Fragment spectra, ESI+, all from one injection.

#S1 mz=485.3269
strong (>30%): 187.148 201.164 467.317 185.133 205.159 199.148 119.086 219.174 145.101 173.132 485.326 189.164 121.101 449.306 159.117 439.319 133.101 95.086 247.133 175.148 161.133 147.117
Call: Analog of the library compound (C=C(C)C1CCC2(C(=O)O)CCC3(C)C(CCC4C5(C)CCC(=O)C(C)(C)C5C(O)CC43C)C12); mass difference +13.9793, +O -H2. That gives C30H44O5 ([M+H]+). Treat the relationship as a lead only. tR 4.2 min.
Peak assignments: 95.086 C7H11+; 119.086 C9H11+; 121.101 C9H13+; 133.101 C10H13+; 145.101 C11H13+; 147.117 C11H15+; 159.117 C12H15+; 161.133 C12H17+; 173.132 C13H17+; 175.148 C13H19+; 185.133 C14H17+; 187.148 C14H19+; 189.164 C14H21+; 199.148 C15H19+; 201.164 C15H21+; 205.159 C14H21O+; 219.174 C15H23O+; 449.306 C30H41O3+ (2 H2O lost); 467.317 C30H43O4+ (H2O lost); 485.326 C30H45O5+ precursor

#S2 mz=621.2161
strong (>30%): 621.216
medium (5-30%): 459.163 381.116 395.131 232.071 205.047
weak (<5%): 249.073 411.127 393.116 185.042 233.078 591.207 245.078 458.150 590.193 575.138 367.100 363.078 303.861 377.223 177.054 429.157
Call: Likely formula C28H38O14 ([M+Na]+, ion C28H38NaO14+). tR 4.2 min.
Possible structures for C28H38O14 [M+Na]+ (probability): 44% COc1cc(C=CCO)cc(OC)c1OC(CO)C(O)c1cc(OC)c(OC2OC(CO)C(O)C(O)C2O)c(OC)c1; 4% COc1cc(C(O)C(COC2OC(CO)C(O)C(O)C2O)Oc2c(OC)cc(CC=CO)cc2OC)cc(OC)c1O; 4% COc1cc(OC(CO)C(O)c2cc(OC)c(OC3OC(CO)C(O)C(O)C3O)c(OC)c2)c(OC)cc1C=CCO; 48% none of these
Peak assignments: 185.042 C6H10NaO5+; 205.047 C9H10NaO4+; 232.071 C11H13NaO4+•; 233.078 C11H14NaO4+; 249.073 C11H14NaO5+; 381.116 C16H22NaO9+; 393.116 C17H22NaO9+; 395.131 C17H24NaO9+; 411.127 C17H24NaO10+; 459.163 C22H28NaO9+; 621.216 C28H38NaO14+ precursor

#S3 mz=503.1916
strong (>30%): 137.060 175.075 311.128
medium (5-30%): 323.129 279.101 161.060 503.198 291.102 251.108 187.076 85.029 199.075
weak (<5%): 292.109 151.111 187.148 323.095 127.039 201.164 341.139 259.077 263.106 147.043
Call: Composition C26H31O10+; not identified further. tR 4.4 min.
Peak assignments: 85.029 C4H5O2+; 137.060 C8H9O2+; 151.111 C10H15O+; 161.060 C10H9O2+; 175.075 C11H11O2+; 187.076 C12H11O2+; 187.148 C14H19+; 199.075 C13H11O2+; 251.108 C17H15O2+; 279.101 C18H15O3+; 291.102 C19H15O3+; 311.128 C19H19O4+; 323.129 C20H19O4+

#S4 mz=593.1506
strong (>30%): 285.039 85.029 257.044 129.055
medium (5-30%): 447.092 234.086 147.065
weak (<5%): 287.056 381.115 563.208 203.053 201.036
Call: Likely formula C27H28O15 ([M+H]+, ion C27H29O15+). tR 4.3 min.
Possible structures for C27H28O15 [M+H]+ (probability): 9% CC1OC(OCC2OC(Oc3ccc4c(c3)oc3c5ccc(O)c(O)c5oc(=O)c43)C(O)C(O)C2O)C(O)C(O)C1O (in silico); 3% CC1OC(OC2C(Oc3ccc4c(c3)oc3c5ccc(O)c(O)c5oc(=O)c43)OC(CO)C(O)C2O)C(O)C(O)C1O (in silico); 88% none of these
Peak assignments: 85.029 C4H5O2+; 129.055 C6H9O3+; 147.065 C6H11O4+; 257.044 C14H9O5+; 285.039 C15H9O6+; 287.056 C15H11O6+; 447.092 C21H19O11+

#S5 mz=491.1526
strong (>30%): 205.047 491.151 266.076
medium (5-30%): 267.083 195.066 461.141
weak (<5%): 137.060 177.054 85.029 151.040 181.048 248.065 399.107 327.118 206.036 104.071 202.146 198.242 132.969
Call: Likely formula C22H28O11 ([M+Na]+, ion C22H28NaO11+). tR 4.1 min.
Possible structures for C22H28O11 [M+Na]+ (probability): 19% COc1cc(C(=O)C(CO)Oc2c(OC)cc(C(O)C(O)CO)cc2OC)cc(OC)c1O (in silico); 81% none of these
Peak assignments: 137.060 C8H9O2+; 195.066 C10H11O4+; 205.047 C9H10NaO4+; 266.076 C11H15NaO6+•; 267.083 C11H16NaO6+; 461.141 C21H26NaO10+ (CH2O lost); 491.151 C22H28NaO11+ precursor

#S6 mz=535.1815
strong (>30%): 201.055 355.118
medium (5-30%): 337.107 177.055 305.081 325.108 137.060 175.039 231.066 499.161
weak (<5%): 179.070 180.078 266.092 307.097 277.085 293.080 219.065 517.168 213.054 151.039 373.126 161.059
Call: Likely formula C26H30O12 ([M+H]+, ion C26H31O12+). tR 4.1 min.
Peak assignments: 137.060 C8H9O2+; 175.039 C10H7O3+; 177.055 C10H9O3+; 179.070 C10H11O3+; 201.055 C12H9O3+; 231.066 C13H11O4+; 325.108 C19H17O5+; 337.107 C20H17O5+; 355.118 C20H19O6+; 499.161 C26H27O10+ (2 H2O lost)

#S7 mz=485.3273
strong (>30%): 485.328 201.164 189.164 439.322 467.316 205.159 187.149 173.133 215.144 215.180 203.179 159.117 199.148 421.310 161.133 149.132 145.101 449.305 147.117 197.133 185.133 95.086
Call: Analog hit: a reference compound | C=C(C)C1CCC2(C(=O)O)CCC3(C)C(CCC4C5(C)CCC(=O)C(C)(C)C5C(O)CC43C)C12 | [M+H]+ | delta +13.9793 | +O -H2. Formula C30H44O5, [M+H]+. The formula is firmer than the structure. tR 4.6 min.
Peak assignments: 95.086 C7H11+; 145.101 C11H13+; 147.117 C11H15+; 149.132 C11H17+; 159.117 C12H15+; 161.133 C12H17+; 173.133 C13H17+; 185.133 C14H17+; 187.149 C14H19+; 189.164 C14H21+; 199.148 C15H19+; 201.164 C15H21+; 203.179 C15H23+; 205.159 C14H21O+; 215.144 C15H19O+; 215.180 C16H23+; 421.310 C29H41O2+ (CH2O2 + H2O lost); 449.305 C30H41O3+ (2 H2O lost); 467.316 C30H43O4+ (H2O lost); 485.328 C30H45O5+ precursor

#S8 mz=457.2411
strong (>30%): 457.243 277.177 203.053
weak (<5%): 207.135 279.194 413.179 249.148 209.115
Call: Likely formula C21H38O9 ([M+Na]+, ion C21H38NaO9+). Likely class: Prenol lipids. tR 4.2 min.
Peak assignments: 203.053 C6H12NaO6+; 207.135 C11H20NaO2+; 277.177 C15H26NaO3+; 279.194 C15H28NaO3+; 457.243 C21H38NaO9+ precursor

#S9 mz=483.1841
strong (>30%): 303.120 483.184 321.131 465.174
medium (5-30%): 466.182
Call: Likely formula C21H32O11 ([M+Na]+, ion C21H32NaO11+). tR 4.1 min.
Peak assignments: 303.120 C15H20NaO5+; 321.131 C15H22NaO6+; 465.174 C21H30NaO10+ (H2O lost); 483.184 C21H32NaO11+ precursor

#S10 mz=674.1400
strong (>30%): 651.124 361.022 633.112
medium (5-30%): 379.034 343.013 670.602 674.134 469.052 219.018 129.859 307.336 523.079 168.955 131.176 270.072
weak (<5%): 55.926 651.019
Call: Not annotated. tR 4.3 min.

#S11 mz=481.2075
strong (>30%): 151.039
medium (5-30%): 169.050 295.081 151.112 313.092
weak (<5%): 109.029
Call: Likely formula C24H32O10 ([M+H]+, ion C24H33O10+). tR 4.6 min.
Possible structures for C24H32O10 [M+H]+ (probability): 17% COc1cc(C(=O)OCC2OC(OCC3C(C)=CC(=O)CC3(C)C)C(O)C(O)C2O)ccc1O (in silico); 83% none of these
Peak assignments: 151.039 C8H7O3+; 151.112 C10H15O+; 169.050 C8H9O4+; 295.081 C14H15O7+; 313.092 C14H17O8+

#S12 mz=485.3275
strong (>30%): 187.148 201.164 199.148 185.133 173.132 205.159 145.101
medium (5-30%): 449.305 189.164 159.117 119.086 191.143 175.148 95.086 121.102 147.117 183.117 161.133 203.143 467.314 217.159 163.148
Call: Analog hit: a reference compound | C=C(C)C1CCC2(C(=O)O)CCC3(C)C(CCC4C5(C)CCC(=O)C(C)(C)C5C(O)CC43C)C12 | [M+H]+ | delta +13.9793 | +O -H2. Likely C30H44O5, observed as [M+H]+. The link is tentative. tR 4.5 min.
Peak assignments: 95.086 C7H11+; 119.086 C9H11+; 121.102 C9H13+; 145.101 C11H13+; 147.117 C11H15+; 159.117 C12H15+; 161.133 C12H17+; 163.148 C12H19+; 173.132 C13H17+; 175.148 C13H19+; 185.133 C14H17+; 187.148 C14H19+; 189.164 C14H21+; 191.143 C13H19O+; 199.148 C15H19+; 201.164 C15H21+; 203.143 C14H19O+; 205.159 C14H21O+; 217.159 C15H21O+; 449.305 C30H41O3+ (2 H2O lost)

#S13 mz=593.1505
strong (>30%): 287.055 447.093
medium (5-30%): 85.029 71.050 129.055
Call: Likely formula C27H28O15 ([M+H]+, ion C27H29O15+). tR 4.6 min.
Peak assignments: 71.050 C4H7O+; 85.029 C4H5O2+; 129.055 C6H9O3+; 287.055 C15H11O6+; 447.093 C21H19O11+

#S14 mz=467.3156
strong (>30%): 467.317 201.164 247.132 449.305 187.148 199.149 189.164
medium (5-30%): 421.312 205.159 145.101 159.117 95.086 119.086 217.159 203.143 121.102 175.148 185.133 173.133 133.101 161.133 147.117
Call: Level 3: related to the [M+H]+ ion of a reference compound, C=C(C)C1CCC2(C(=O)O)CCC3(C)C(CCC4C5(C)CCC(=O)C(C)(C)C5C(O)CC43C)C12, with -H4 (-4.0313 Da). Likely C30H42O4, observed as [M+H]+. The scaffold is a hypothesis. tR 4.4 min.
Peak assignments: 95.086 C7H11+; 119.086 C9H11+; 121.102 C9H13+; 133.101 C10H13+; 145.101 C11H13+; 147.117 C11H15+; 159.117 C12H15+; 161.133 C12H17+; 173.133 C13H17+; 175.148 C13H19+; 185.133 C14H17+; 187.148 C14H19+; 189.164 C14H21+; 199.149 C15H19+; 201.164 C15H21+; 205.159 C14H21O+; 217.159 C15H21O+; 449.305 C30H41O3+ (H2O lost); 467.317 C30H43O4+ precursor

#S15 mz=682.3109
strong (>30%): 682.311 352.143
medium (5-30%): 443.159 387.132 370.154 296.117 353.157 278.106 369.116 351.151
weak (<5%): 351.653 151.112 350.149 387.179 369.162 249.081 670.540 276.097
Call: Unassigned. tR 4.4 min.

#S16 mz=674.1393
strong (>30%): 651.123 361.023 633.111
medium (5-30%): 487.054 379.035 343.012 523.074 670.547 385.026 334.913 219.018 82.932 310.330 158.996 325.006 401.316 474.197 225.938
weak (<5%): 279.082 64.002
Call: Unassigned. tR 4.3 min.

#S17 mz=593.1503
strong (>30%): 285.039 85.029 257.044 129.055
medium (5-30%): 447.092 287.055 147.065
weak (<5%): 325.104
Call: Likely formula C27H28O15 ([M+H]+, ion C27H29O15+). tR 4.4 min.
Possible structures for C27H28O15 [M+H]+ (probability): 9% CC1OC(OCC2OC(Oc3ccc4c(c3)oc3c5ccc(O)c(O)c5oc(=O)c43)C(O)C(O)C2O)C(O)C(O)C1O (in silico); 3% CC1OC(OC2C(Oc3ccc4c(c3)oc3c5ccc(O)c(O)c5oc(=O)c43)OC(CO)C(O)C2O)C(O)C(O)C1O (in silico); 88% none of these
Peak assignments: 85.029 C4H5O2+; 129.055 C6H9O3+; 147.065 C6H11O4+; 257.044 C14H9O5+; 285.039 C15H9O6+; 287.055 C15H11O6+; 447.092 C21H19O11+

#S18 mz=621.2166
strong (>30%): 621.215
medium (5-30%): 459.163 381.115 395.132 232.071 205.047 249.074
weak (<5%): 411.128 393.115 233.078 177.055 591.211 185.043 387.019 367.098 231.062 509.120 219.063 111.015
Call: Likely formula C28H38O14 ([M+Na]+, ion C28H38NaO14+). Likely class: Lignan glycosides. tR 4.2 min.
Possible structures for C28H38O14 [M+Na]+ (probability): 44% COc1cc(C=CCO)cc(OC)c1OC(CO)C(O)c1cc(OC)c(OC2OC(CO)C(O)C(O)C2O)c(OC)c1; 4% COc1cc(C(O)C(COC2OC(CO)C(O)C(O)C2O)Oc2c(OC)cc(CC=CO)cc2OC)cc(OC)c1O; 4% COc1cc(OC(CO)C(O)c2cc(OC)c(OC3OC(CO)C(O)C(O)C3O)c(OC)c2)c(OC)cc1C=CCO; 48% none of these
Peak assignments: 177.055 C10H9O3+; 185.043 C6H10NaO5+; 205.047 C9H10NaO4+; 232.071 C11H13NaO4+•; 233.078 C11H14NaO4+; 249.074 C11H14NaO5+; 381.115 C16H22NaO9+; 387.019 C14H11O13+; 395.132 C17H24NaO9+; 411.128 C19H23O10+; 459.163 C22H28NaO9+; 621.215 C28H38NaO14+ precursor

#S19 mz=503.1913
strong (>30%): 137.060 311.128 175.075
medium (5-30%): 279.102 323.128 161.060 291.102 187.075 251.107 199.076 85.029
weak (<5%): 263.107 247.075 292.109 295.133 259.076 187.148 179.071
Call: Composition C26H31O10+; not identified further. tR 4.4 min.
Peak assignments: 85.029 C4H5O2+; 137.060 C8H9O2+; 161.060 C10H9O2+; 175.075 C11H11O2+; 187.075 C12H11O2+; 199.076 C13H11O2+; 251.107 C17H15O2+; 279.102 C18H15O3+; 291.102 C19H15O3+; 311.128 C19H19O4+; 323.128 C20H19O4+

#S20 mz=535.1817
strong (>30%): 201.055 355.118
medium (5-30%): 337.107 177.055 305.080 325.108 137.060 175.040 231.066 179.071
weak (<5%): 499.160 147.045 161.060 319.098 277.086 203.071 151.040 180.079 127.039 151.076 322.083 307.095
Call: Likely formula C26H30O12 ([M+H]+, ion C26H31O12+). tR 4.1 min.
Peak assignments: 137.060 C8H9O2+; 175.040 C10H7O3+; 177.055 C10H9O3+; 179.071 C10H11O3+; 201.055 C12H9O3+; 231.066 C13H11O4+; 325.108 C19H17O5+; 337.107 C20H17O5+; 355.118 C20H19O6+; 499.160 C26H27O10+ (2 H2O lost)

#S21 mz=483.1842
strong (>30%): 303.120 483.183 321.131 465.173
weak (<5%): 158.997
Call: Likely formula C21H32O11 ([M+Na]+, ion C21H32NaO11+). tR 4.1 min.
Peak assignments: 303.120 C15H20NaO5+; 321.131 C15H22NaO6+; 465.173 C21H30NaO10+ (H2O lost); 483.183 C21H32NaO11+ precursor

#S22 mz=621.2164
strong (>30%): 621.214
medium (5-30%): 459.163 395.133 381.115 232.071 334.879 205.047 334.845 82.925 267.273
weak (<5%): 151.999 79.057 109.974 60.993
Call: Composition C28H38NaO14+; not identified further. tR 4.2 min.
Peak assignments: 205.047 C9H10NaO4+; 232.071 C11H13NaO4+•; 381.115 C16H22NaO9+; 395.133 C17H24NaO9+; 459.163 C22H28NaO9+; 621.214 C28H38NaO14+ precursor

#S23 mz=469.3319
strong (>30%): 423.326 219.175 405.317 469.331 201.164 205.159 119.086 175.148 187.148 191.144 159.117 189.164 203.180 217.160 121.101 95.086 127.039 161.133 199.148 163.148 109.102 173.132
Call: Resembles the [M+H]+ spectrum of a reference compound (C=C(C)C1CCC2(C(=O)O)CCC3(C)C(CCC4C5(C)CCC(=O)C(C)(C)C5C(O)CC43C)C12, m/z 471.3469); the precursor differs by -H2. Likely C30H44O4, observed as [M+H]+. The formula is firmer than the structure. tR 4.5 min.
Peak assignments: 95.086 C7H11+; 109.102 C8H13+; 119.086 C9H11+; 121.101 C9H13+; 159.117 C12H15+; 161.133 C12H17+; 163.148 C12H19+; 173.132 C13H17+; 175.148 C13H19+; 187.148 C14H19+; 189.164 C14H21+; 191.144 C13H19O+; 199.148 C15H19+; 201.164 C15H21+; 203.180 C15H23+; 205.159 C14H21O+; 217.160 C15H21O+; 219.175 C15H23O+; 405.317 C29H41O+ (CH2O2 + H2O lost); 469.331 C30H45O4+ precursor

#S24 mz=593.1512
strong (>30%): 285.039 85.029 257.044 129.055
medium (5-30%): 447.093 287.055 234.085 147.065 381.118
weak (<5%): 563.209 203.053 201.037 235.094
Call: Likely formula C27H28O15 ([M+H]+, ion C27H29O15+). tR 4.3 min.
Possible structures for C27H28O15 [M+H]+ (probability): 9% CC1OC(OCC2OC(Oc3ccc4c(c3)oc3c5ccc(O)c(O)c5oc(=O)c43)C(O)C(O)C2O)C(O)C(O)C1O (in silico); 3% CC1OC(OC2C(Oc3ccc4c(c3)oc3c5ccc(O)c(O)c5oc(=O)c43)OC(CO)C(O)C2O)C(O)C(O)C1O (in silico); 88% none of these
Peak assignments: 85.029 C4H5O2+; 129.055 C6H9O3+; 147.065 C6H11O4+; 257.044 C14H9O5+; 285.039 C15H9O6+; 287.055 C15H11O6+; 381.118 C18H21O9+; 447.093 C21H19O11+

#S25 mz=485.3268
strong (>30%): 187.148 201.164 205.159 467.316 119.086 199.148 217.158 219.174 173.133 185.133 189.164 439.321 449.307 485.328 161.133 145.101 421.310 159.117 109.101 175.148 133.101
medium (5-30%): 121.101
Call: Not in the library, but it fragments like a known compound (C=C(C)C1CCC2(C(=O)O)CCC3(C)C(CCC4C5(C)CCC(=O)C(C)(C)C5C(O)CC43C)C12) offset by +13.9793 = +O -H2. Formula C30H44O5, [M+H]+. Most simply CH2 oxidized to a carbonyl, position undetermined. Treat the relationship as a lead only. tR 4.2 min.
Peak assignments: 109.101 C8H13+; 119.086 C9H11+; 121.101 C9H13+; 133.101 C10H13+; 145.101 C11H13+; 159.117 C12H15+; 161.133 C12H17+; 173.133 C13H17+; 175.148 C13H19+; 185.133 C14H17+; 187.148 C14H19+; 189.164 C14H21+; 199.148 C15H19+; 201.164 C15H21+; 205.159 C14H21O+; 217.158 C15H21O+; 219.174 C15H23O+; 421.310 C29H41O2+ (CH2O2 + H2O lost); 449.307 C30H41O3+ (2 H2O lost); 467.316 C30H43O4+ (H2O lost); 485.328 C30H45O5+ precursor

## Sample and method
Species: Pycnanthemum virginianum
Acquired on: Orbitrap Fusion
Study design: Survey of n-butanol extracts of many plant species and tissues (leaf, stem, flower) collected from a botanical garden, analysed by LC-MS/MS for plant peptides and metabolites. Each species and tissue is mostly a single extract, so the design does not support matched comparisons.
Material: flower
Setting: botanical garden, adult live plants
Title: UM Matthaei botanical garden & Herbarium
Tags: Plant peptides
